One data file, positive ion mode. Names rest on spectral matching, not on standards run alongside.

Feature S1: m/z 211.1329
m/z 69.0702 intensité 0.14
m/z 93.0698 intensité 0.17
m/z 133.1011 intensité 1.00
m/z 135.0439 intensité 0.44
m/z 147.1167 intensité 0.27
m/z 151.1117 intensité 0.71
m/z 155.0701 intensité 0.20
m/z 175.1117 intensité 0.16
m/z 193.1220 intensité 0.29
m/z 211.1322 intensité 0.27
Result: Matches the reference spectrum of Jasmonic acid. Formula C12H18O3, ion [M+H]+, structure C1CC(=O)C(CC=CCC)C1CC(=O)O. Observed at 2.7 min.
Peak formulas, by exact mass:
211.1322 C12H19O3+ precursor
193.1220 C12H17O2+ loss of H2O
175.1117 C12H15O+ loss of 2 H2O
155.0701 C8H11O3+ (piece *CC1C(=O)CCC1CC(=O)O)
151.1117 C10H15O+ (piece *C1CCC(=O)C1CC=CCC)
147.1167 C11H15+ loss of CH2O2 + H2O
133.1011 C10H13+ loss of C2H6O3
93.0698 C7H9+ loss of C5H10O3
69.0702 C5H9+ (piece *CC=CCC)

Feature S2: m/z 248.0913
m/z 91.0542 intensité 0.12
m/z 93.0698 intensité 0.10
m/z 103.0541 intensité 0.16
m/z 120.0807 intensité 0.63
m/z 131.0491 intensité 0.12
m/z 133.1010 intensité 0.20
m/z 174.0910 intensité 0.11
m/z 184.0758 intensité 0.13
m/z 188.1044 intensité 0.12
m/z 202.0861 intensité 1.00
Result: The ion is C13H14NO4+. Confidence 0.99. Observed at 2.7 min.
Peak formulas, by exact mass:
202.0861 C12H12NO2+ loss of CH2O2
184.0758 C12H10NO+ loss of CH2O2 + H2O
174.0910 C11H12NO+ loss of C2H2O3
133.1010 C10H13+ loss of C3HNO4
131.0491 C9H7O+ loss of C4H7NO3
120.0807 C8H10N+ loss of C5H4O4
103.0541 C8H7+ loss of C5H7NO4
93.0698 C7H9+ loss of C6H5NO4
91.0542 C7H7+ loss of C6H7NO4
Structure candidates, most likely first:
9% N-succinyl-phenylalanine, O=C(O)CCC(=O)NC(Cc1ccccc1)C(=O)O as [M+H-H2O]+
7% O=CC=CC(=O)NC(Cc1ccccc1)C(=O)O as [M+H]+ (in silico)
3% 2-(2,5-dihydroxypyrrol-1-yl)-3-phenylpropanoic acid, O=C(O)C(Cc1ccccc1)n1c(O)ccc1O as [M+H]+
81% other

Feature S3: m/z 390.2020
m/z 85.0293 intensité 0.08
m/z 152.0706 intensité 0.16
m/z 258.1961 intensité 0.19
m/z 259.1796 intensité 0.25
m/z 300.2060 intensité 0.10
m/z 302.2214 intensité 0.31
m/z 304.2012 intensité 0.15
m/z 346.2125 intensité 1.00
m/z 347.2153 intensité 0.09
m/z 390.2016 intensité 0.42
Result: Ion C20H28N3O5+, likely [M+H]+ of C20H27N3O5; structure open. Confidence 0.82. Observed at 2.7 min.
Peak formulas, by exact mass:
390.2016 C20H28N3O5+ precursor
346.2125 C19H28N3O3+ loss of CO2
304.2012 C17H26N3O2+ loss of C3H2O3
302.2214 C18H28N3O+ loss of C2O4
300.2060 C18H26N3O+ loss of C2H2O4
259.1796 C16H23N2O+ loss of C4H5NO4
258.1961 C16H24N3+ loss of C4H4O5
152.0706 C8H10NO2+
85.0293 C4H5O2+

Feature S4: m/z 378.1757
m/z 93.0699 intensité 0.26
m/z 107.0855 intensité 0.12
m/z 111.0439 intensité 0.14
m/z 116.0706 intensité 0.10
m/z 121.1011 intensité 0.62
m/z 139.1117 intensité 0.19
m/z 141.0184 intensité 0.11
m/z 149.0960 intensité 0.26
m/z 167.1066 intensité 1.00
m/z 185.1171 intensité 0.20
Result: The ion is C16H28NO9+. Confidence 1.00. Observed at 2.7 min.
Peak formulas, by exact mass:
185.1171 C10H17O3+ loss of C6H11NO6
167.1066 C10H15O2+
149.0960 C10H13O+
141.0184 C6H5O4+
139.1117 C9H15O+
121.1011 C9H13+
111.0439 C6H7O2+
107.0855 C8H11+
93.0699 C7H9+

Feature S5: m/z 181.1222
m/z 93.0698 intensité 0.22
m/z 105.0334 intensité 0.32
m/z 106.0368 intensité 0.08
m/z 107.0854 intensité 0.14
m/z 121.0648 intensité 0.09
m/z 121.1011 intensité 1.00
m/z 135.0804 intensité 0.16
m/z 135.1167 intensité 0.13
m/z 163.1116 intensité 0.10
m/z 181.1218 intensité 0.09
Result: The ion is C11H17O2+. Confidence 1.00. Observed at 2.7 min.
Peak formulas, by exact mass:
181.1218 C11H17O2+ precursor
163.1116 C11H15O+ loss of H2O
135.1167 C10H15+ loss of CH2O2
135.0804 C9H11O+ loss of C2H6O
121.1011 C9H13+ loss of C2H4O2
121.0648 C8H9O+ loss of C3H8O
107.0854 C8H11+ loss of C3H6O2
93.0698 C7H9+ loss of C4H8O2

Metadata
Species: Homo sapiens
Mass spectrometer: Q Exactive
This injection: material: urine; method: C18 RP-UHPLC, positive mode, Q Exactive
Project: IIN - Seed Urine Data
Keywords: Urine, Diabetes, Human
